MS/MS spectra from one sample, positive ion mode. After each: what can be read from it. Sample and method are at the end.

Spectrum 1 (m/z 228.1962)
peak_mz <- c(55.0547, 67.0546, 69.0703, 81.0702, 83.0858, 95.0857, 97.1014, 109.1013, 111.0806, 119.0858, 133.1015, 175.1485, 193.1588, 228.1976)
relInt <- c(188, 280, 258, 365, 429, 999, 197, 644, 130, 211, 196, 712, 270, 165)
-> Composition C13H26NO2+; not identified further. Class: Fatty Acyls. (p = 1.00). RT = 4.6 min.
Peak assignments: 228.1976 = precursor | 193.1588 = C13H21O+ (loss of H2O + NH3) | 175.1485 = C13H19+ (loss of 2 H2O + NH3) | 133.1015 = C10H13+ (loss of C3H13NO2) | 119.0858 = C9H11+ (loss of C4H15NO2) | 111.0806 = C7H11O+ (loss of C6H15NO) | 109.1013 = C8H13+ (loss of C5H13NO2) | 97.1014 = C7H13+ (loss of C6H13NO2) | 95.0857 = C7H11+ (loss of C6H15NO2) | 83.0858 = C6H11+ (loss of C7H15NO2) | 81.0702 = C6H9+ (loss of C7H17NO2) | 69.0703 = C5H9+ (loss of C8H17NO2) | 67.0546 = C5H7+ (loss of C8H19NO2) | 55.0547 = C4H7+ (loss of C9H19NO2)

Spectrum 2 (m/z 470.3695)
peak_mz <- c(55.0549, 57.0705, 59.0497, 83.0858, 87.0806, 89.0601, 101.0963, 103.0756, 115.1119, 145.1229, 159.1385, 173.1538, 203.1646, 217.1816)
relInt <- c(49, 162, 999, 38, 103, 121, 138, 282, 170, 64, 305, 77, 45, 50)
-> Ion C23H52NO8+, likely [M+NH4]+ of C23H48O8; structure open. Class: Organooxygen compounds. (p = 0.97). RT = 5.3 min.
Peak assignments: 203.1646 = C11H23O3+ | 173.1538 = C10H21O2+ | 159.1385 = C9H19O2+ | 145.1229 = C8H17O2+ | 115.1119 = C7H15O+ | 103.0756 = C5H11O2+ | 101.0963 = C6H13O+ | 89.0601 = C4H9O2+ | 87.0806 = C5H11O+ | 59.0497 = C3H7O+ | 57.0705 = C4H9+ | 55.0549 = C4H7+
Chance of each structure for C23H48O8 [M+NH4]+: CCCCOCCCOCCOCCOCCOCCOCCOCCOCCCC (in silico): 8% | CCCCCOCCOCCOCCOCCOCCOCCOCCOCCCC: 4% | something else: 88%

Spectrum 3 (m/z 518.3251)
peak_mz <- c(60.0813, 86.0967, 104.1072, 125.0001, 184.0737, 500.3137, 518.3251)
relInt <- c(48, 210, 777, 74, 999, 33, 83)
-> LPC 18:3, C26H48NO7P, [M+H]+; lysophosphatidylcholine by its class-specific fragments. RT = 5.6 min.
Peak assignments: 518.3251 = precursor | 184.0737 = C5H15NO4P+ | 125.0001 = C2H6O4P+ | 104.1072 = C5H14NO+ | 86.0967 = C5H12N+ | 60.0813 = C3H10N+

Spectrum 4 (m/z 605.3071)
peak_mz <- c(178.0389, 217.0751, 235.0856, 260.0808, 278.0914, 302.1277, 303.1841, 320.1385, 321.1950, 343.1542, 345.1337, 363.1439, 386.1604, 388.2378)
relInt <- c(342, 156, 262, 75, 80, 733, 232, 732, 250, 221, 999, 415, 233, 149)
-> No confident match or formula. RT = 4.4 min

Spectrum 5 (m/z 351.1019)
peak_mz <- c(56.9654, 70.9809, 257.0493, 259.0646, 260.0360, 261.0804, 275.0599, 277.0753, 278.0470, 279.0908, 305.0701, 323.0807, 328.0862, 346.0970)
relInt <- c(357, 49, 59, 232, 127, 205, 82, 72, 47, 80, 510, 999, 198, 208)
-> No confident match or formula. RT = 4.7 min

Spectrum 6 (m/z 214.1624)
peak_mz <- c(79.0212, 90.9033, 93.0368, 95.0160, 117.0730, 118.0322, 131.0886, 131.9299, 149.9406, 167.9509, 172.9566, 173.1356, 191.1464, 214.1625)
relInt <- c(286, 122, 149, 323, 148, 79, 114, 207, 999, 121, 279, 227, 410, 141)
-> Not annotated. RT = 4.5 min

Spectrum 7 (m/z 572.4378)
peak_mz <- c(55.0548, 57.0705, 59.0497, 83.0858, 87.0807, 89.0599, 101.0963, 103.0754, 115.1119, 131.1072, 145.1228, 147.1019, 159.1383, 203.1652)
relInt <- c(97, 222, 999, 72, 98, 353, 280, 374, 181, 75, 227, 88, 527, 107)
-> Ion C28H62NO10+, likely [M+NH4]+ of C28H58O10; structure open. Class: Organooxygen compounds. (p = 0.96). RT = 5.6 min.
Peak assignments: 203.1652 = C11H23O3+ | 159.1383 = C9H19O2+ | 147.1019 = C7H15O3+ | 145.1228 = C8H17O2+ | 131.1072 = C7H15O2+ | 115.1119 = C7H15O+ | 103.0754 = C5H11O2+ | 101.0963 = C6H13O+ | 89.0599 = C4H9O2+ | 87.0807 = C5H11O+ | 83.0858 = C6H11+ | 59.0497 = C3H7O+ | 57.0705 = C4H9+ | 55.0548 = C4H7+

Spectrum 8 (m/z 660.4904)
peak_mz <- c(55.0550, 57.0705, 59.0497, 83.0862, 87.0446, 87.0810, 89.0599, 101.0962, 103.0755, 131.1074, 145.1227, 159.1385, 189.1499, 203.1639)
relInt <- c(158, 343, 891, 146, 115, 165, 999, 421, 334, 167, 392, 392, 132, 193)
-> Ion C32H70NO12+, likely [M+NH4]+ of C32H66O12; structure open. Class: Organooxygen compounds. (p = 0.98). RT = 5.5 min.
Peak assignments: 203.1639 = C11H23O3+ | 189.1499 = C10H21O3+ | 159.1385 = C9H19O2+ | 145.1227 = C8H17O2+ | 131.1074 = C7H15O2+ | 103.0755 = C5H11O2+ | 101.0962 = C6H13O+ | 89.0599 = C4H9O2+ | 87.0810 = C5H11O+ | 87.0446 = C4H7O2+ | 83.0862 = C6H11+ | 59.0497 = C3H7O+ | 57.0705 = C4H9+ | 55.0550 = C4H7+

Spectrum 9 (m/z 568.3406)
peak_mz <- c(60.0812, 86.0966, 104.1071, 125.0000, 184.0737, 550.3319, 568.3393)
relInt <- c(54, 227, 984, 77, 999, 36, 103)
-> Fragments are those of a lysophosphatidylcholine. Mass fits LPC 22:6, C30H50NO7P, as [M+H]+. RT = 5.9 min.
Peak assignments: 568.3393 = precursor | 184.0737 = C5H15NO4P+ | 125.0000 = C2H6O4P+ | 104.1071 = C5H14NO+ | 86.0966 = C5H12N+ | 60.0812 = C3H10N+

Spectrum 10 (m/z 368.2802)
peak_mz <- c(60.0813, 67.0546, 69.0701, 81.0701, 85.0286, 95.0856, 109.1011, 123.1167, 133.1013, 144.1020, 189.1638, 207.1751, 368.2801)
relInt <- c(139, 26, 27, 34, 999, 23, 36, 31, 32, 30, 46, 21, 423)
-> Composition C21H38NO4+; not identified further. Class: Fatty Acyls. (p = 1.00). RT = 5.1 min.
Peak assignments: 368.2801 = precursor | 189.1638 = C14H21+ (loss of C7H17NO4) | 85.0286 = C4H5O2+ | 60.0813 = C3H10N+

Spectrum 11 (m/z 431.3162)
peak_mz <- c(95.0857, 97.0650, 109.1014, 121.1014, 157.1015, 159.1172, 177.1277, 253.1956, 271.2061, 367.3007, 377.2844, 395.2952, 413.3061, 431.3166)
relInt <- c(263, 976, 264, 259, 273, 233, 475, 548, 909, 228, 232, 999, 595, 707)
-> C27H42O4, seen as [M+H]+; assigned to CC(CCCC(C)C1CCC2C3C(O)CC4=CC(=O)CCC4(C)C3CCC12C)C(=O)O. Class: Steroids and steroid derivatives. (p = 0.93). RT = 6.0 min.
Peak assignments: 431.3166 = precursor | 413.3061 = C27H41O3+ (loss of H2O) | 395.2952 = C27H39O2+ (loss of 2 H2O) | 377.2844 = C27H37O+ (loss of 3 H2O) | 367.3007 = C26H39O+ (loss of CH2O2 + H2O) | 271.2061 = C19H27O+ (loss of C8H16O3) | 253.1956 = C19H25+ (loss of C8H18O4) | 177.1277 = C12H17O+ | 159.1172 = C12H15+ | 157.1015 = C12H13+ | 121.1014 = C9H13+ | 109.1014 = C8H13+ | 97.0650 = C6H9O+ | 95.0857 = C7H11+
Chance of each structure for C27H42O4 [M+H]+: CC(CCCC(C)C1CCC2C3C(O)CC4=CC(=O)CCC4(C)C3CCC12C)C(=O)O: 93% | something else: 7%

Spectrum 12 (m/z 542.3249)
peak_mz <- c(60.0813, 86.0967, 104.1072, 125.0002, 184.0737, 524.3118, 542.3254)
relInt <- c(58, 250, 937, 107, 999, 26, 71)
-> lysophosphatidylcholine; LPC 20:5; C28H48NO7P; [M+H]+. RT = 5.6 min.
Peak assignments: 542.3254 = precursor | 184.0737 = C5H15NO4P+ | 125.0002 = C2H6O4P+ | 104.1072 = C5H14NO+ | 86.0967 = C5H12N+ | 60.0813 = C3H10N+

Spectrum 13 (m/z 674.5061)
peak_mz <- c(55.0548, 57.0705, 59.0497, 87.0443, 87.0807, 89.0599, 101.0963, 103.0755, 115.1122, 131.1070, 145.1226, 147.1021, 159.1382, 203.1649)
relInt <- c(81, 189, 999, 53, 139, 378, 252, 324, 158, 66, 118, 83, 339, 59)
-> Ion C33H72NO12+, likely [M+NH4]+ of C33H68O12; structure open. Class: Organooxygen compounds. (p = 0.92). RT = 5.8 min.
Peak assignments: 203.1649 = C11H23O3+ | 159.1382 = C9H19O2+ | 147.1021 = C7H15O3+ | 145.1226 = C8H17O2+ | 131.1070 = C7H15O2+ | 115.1122 = C7H15O+ | 103.0755 = C5H11O2+ | 101.0963 = C6H13O+ | 89.0599 = C4H9O2+ | 87.0807 = C5H11O+ | 87.0443 = C4H7O2+ | 59.0497 = C3H7O+ | 57.0705 = C4H9+ | 55.0548 = C4H7+

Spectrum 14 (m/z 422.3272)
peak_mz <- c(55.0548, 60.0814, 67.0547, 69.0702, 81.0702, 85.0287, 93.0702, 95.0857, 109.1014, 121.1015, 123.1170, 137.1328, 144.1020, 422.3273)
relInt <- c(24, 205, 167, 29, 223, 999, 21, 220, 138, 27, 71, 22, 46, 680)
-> Level 3: CAR 18:3 | C25H43NO4 | [M+H]+. RT = 5.8 min.
Peak assignments: 422.3273 = precursor | 144.1020 = C7H14NO2+ | 123.1170 = C9H15+ | 109.1014 = C8H13+ | 95.0857 = C7H11+ | 85.0287 = C4H5O2+ | 81.0702 = C6H9+ | 67.0547 = C5H7+ | 60.0814 = C3H10N+

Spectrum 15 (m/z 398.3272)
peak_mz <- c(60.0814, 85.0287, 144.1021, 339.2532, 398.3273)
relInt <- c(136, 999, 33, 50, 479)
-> Composition C23H44NO4+; not identified further. Class: Fatty Acyls. (p = 1.00). RT = 5.9 min.
Peak assignments: 398.3273 = precursor | 339.2532 = C20H35O4+ (loss of C3H9N) | 85.0287 = C4H5O2+ | 60.0814 = C3H10N+

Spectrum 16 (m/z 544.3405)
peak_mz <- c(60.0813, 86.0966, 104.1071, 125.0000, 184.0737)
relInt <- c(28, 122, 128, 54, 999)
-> [M+H]+ of LPC 20:4, C28H50NO7P (rule-based lipid annotation). Double-bond position and branching are not determined. RT = 5.8 min.
Peak assignments: 184.0737 = C5H15NO4P+ | 125.0000 = C2H6O4P+ | 104.1071 = C5H14NO+ | 86.0966 = C5H12N+

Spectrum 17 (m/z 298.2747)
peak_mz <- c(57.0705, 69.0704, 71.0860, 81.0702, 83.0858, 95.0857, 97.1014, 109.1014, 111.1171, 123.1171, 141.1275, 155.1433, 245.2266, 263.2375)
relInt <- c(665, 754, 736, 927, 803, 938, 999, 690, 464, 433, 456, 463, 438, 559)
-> Composition C18H36NO2+; not identified further. (p = 1.00). RT = 5.3 min.
Peak assignments: 263.2375 = C18H31O+ (loss of H2O + NH3) | 245.2266 = C18H29+ (loss of 2 H2O + NH3) | 155.1433 = C10H19O+ (loss of C8H17NO) | 141.1275 = C9H17O+ (loss of C9H19NO) | 123.1171 = C9H15+ (loss of C9H21NO2) | 111.1171 = C8H15+ (loss of C10H21NO2) | 109.1014 = C8H13+ (loss of C10H23NO2) | 97.1014 = C7H13+ | 95.0857 = C7H11+ | 83.0858 = C6H11+ | 81.0702 = C6H9+ | 71.0860 = C5H11+ | 69.0704 = C5H9+ | 57.0705 = C4H9+

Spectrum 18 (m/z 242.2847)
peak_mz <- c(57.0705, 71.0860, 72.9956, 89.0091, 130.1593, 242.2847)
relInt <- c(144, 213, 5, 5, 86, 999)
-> Composition C16H36N+; not identified further. Class: Organonitrogen compounds. (p = 1.00). RT = 5.2 min.
Peak assignments: 242.2847 = precursor | 130.1593 = C8H20N+ (loss of C8H16) | 71.0860 = C5H11+ (loss of C11H25N) | 57.0705 = C4H9+ (loss of C12H27N)

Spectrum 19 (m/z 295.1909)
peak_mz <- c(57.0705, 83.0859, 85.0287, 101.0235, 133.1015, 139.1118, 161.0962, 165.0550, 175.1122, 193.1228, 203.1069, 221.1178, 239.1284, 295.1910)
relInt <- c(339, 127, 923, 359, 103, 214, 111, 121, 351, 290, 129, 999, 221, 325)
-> Ion C17H27O4+, likely [M+H]+ of C17H26O4; structure open. (p = 0.88). RT = 5.4 min.
Peak assignments: 295.1910 = precursor | 239.1284 = C13H19O4+ (loss of C4H8) | 221.1178 = C13H17O3+ (loss of C4H10O) | 193.1228 = C12H17O2+ (loss of C5H10O2) | 175.1122 = C12H15O+ (loss of C5H12O3) | 165.0550 = C9H9O3+ (loss of C8H18O) | 161.0962 = C11H13O+ (loss of C6H14O3) | 139.1118 = C9H15O+ (loss of C8H12O3) | 133.1015 = C10H13+ (loss of C7H14O4) | 101.0235 = C4H5O3+ (loss of C13H22O) | 85.0287 = C4H5O2+ | 83.0859 = C6H11+ | 57.0705 = C4H9+

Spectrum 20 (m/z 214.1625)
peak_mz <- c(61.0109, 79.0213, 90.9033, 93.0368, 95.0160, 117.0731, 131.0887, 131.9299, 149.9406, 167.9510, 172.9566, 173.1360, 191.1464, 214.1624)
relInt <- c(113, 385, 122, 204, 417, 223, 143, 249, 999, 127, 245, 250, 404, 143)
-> Unknown. RT = 4.9 min

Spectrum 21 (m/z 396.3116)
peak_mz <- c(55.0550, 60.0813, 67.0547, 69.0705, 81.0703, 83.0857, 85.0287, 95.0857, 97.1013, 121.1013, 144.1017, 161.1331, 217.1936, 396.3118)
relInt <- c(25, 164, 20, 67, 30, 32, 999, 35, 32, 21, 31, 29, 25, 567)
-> Composition C23H42NO4+; not identified further. Class: Fatty Acyls. (p = 1.00). RT = 5.6 min.
Peak assignments: 396.3118 = precursor | 85.0287 = C4H5O2+ | 69.0705 = C5H9+ | 60.0813 = C3H10N+

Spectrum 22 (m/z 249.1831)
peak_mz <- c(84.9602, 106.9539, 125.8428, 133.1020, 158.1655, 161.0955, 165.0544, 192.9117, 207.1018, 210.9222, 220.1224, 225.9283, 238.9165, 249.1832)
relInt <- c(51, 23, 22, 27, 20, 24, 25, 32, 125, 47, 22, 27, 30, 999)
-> No confident match or formula. RT = 5.4 min

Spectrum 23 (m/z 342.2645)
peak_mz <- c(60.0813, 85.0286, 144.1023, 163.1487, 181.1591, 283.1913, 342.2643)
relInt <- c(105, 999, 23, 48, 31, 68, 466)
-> [M+H]+ of CAR 12:1, C19H35NO4 (rule-based lipid annotation). RT = 4.9 min.
Peak assignments: 342.2643 = precursor | 283.1913 = C16H27O4+ (loss of C3H9N) | 163.1487 = C12H19+ (loss of C7H17NO4) | 85.0286 = C4H5O2+ | 60.0813 = C3H10N+

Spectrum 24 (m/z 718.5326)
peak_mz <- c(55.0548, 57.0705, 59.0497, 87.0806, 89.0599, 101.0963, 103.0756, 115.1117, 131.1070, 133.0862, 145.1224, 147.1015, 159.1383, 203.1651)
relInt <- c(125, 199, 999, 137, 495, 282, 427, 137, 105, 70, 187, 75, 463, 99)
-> Ion C35H76NO13+, likely [M+NH4]+ of C35H72O13; structure open. Class: Organooxygen compounds. (p = 0.95). RT = 5.8 min.
Peak assignments: 203.1651 = C11H23O3+ | 159.1383 = C9H19O2+ | 147.1015 = C7H15O3+ | 145.1224 = C8H17O2+ | 133.0862 = C6H13O3+ | 131.1070 = C7H15O2+ | 115.1117 = C7H15O+ | 103.0756 = C5H11O2+ | 101.0963 = C6H13O+ | 89.0599 = C4H9O2+ | 87.0806 = C5H11O+ | 59.0497 = C3H7O+ | 57.0705 = C4H9+ | 55.0548 = C4H7+

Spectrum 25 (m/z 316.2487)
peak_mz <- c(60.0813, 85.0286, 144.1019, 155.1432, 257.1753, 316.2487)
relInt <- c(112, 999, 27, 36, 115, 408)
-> CAR 10:0, C17H33NO4, [M+H]+ (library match). Belongs to acylcarnitine. RT = 4.6 min.
Peak assignments: 316.2487 = precursor | 257.1753 = C14H25O4+ (loss of C3H9N) | 155.1432 = C10H19O+ (loss of C7H15NO3) | 144.1019 = C7H14NO2+ (loss of C10H20O2) | 85.0286 = C4H5O2+ | 60.0813 = C3H10N+

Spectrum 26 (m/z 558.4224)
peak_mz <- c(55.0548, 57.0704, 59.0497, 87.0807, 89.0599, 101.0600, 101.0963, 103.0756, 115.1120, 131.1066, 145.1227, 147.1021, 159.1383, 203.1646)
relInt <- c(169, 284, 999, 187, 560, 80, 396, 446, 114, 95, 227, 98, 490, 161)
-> Ion C27H60NO10+, likely [M+NH4]+ of C27H56O10; structure open. Class: Organooxygen compounds. (p = 0.97). RT = 5.2 min.
Peak assignments: 203.1646 = C11H23O3+ | 159.1383 = C9H19O2+ | 147.1021 = C7H15O3+ | 145.1227 = C8H17O2+ | 131.1066 = C7H15O2+ | 115.1120 = C7H15O+ | 103.0756 = C5H11O2+ | 101.0963 = C6H13O+ | 101.0600 = C5H9O2+ | 89.0599 = C4H9O2+ | 87.0807 = C5H11O+ | 59.0497 = C3H7O+ | 57.0704 = C4H9+ | 55.0548 = C4H7+

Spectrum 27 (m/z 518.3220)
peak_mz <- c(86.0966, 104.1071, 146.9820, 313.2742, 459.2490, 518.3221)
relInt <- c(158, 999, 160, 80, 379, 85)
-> LPC 16:0, C24H50NO7P, [M+Na]+ (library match). RT = 6.0 min.
Peak assignments: 518.3221 = precursor | 459.2490 = C21H41NaO7P+ (loss of C3H9N) | 313.2742 = C19H37O3+ | 146.9820 = C2H5NaO4P+ | 104.1071 = C5H14NO+ | 86.0966 = C5H12N+

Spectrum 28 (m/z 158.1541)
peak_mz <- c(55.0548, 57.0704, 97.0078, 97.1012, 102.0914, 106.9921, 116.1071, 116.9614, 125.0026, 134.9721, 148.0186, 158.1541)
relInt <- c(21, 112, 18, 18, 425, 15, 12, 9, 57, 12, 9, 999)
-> Ion C9H20NO+, likely [M+H]+ of C9H19NO; structure open. (p = 0.95). RT = 4.5 min.
Peak assignments: 158.1541 = precursor | 102.0914 = C5H12NO+ (loss of C4H8) | 97.1012 = C7H13+ (loss of C2H7NO) | 57.0704 = C4H9+ (loss of C5H11NO) | 55.0548 = C4H7+ (loss of C5H13NO)

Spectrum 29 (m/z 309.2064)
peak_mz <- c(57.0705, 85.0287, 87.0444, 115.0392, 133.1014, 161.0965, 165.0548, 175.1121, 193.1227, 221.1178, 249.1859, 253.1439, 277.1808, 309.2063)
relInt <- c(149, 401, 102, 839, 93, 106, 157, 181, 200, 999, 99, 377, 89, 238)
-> Composition C18H29O4+; not identified further. (p = 0.97). RT = 5.8 min.
Peak assignments: 309.2063 = precursor | 277.1808 = C17H25O3+ (loss of CH4O) | 253.1439 = C14H21O4+ (loss of C4H8) | 249.1859 = C16H25O2+ (loss of C2H4O2) | 221.1178 = C13H17O3+ (loss of C5H12O) | 193.1227 = C12H17O2+ (loss of C6H12O2) | 175.1121 = C12H15O+ (loss of C6H14O3) | 165.0548 = C9H9O3+ (loss of C9H20O) | 161.0965 = C11H13O+ (loss of C7H16O3) | 133.1014 = C10H13+ (loss of C8H16O4) | 115.0392 = C5H7O3+ (loss of C13H22O) | 87.0444 = C4H7O2+ | 85.0287 = C4H5O2+ | 57.0705 = C4H9+

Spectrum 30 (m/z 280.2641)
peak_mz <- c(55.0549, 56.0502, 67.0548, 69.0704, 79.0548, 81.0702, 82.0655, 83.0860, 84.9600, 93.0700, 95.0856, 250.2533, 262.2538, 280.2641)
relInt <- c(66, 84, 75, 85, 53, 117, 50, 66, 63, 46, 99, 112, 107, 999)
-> Composition C18H34NO+; not identified further. (p = 0.99). RT = 5.3 min.
Peak assignments: 280.2641 = precursor | 262.2538 = C18H32N+ (loss of H2O) | 250.2533 = C17H32N+ (loss of CH2O) | 95.0856 = C7H11+ (loss of C11H23NO) | 93.0700 = C7H9+ (loss of C11H25NO) | 83.0860 = C6H11+ (loss of C12H23NO) | 82.0655 = C5H8N+ (loss of C13H26O) | 81.0702 = C6H9+ (loss of C12H25NO) | 79.0548 = C6H7+ | 69.0704 = C5H9+ | 67.0548 = C5H7+ | 56.0502 = C3H6N+ | 55.0549 = C4H7+

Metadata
Sample origin: Homo sapiens
Mass spectrometer: Q Exactive
Preparation in this study: Positive mode LC-MS/MS on Q Exactive with C8, C18 or polar C18 columns.
Method: positive mode, C8 column, Q Exactive
Title: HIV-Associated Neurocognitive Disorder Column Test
Tags: HIV, plasma, CSF, C18, C18 polar
Repository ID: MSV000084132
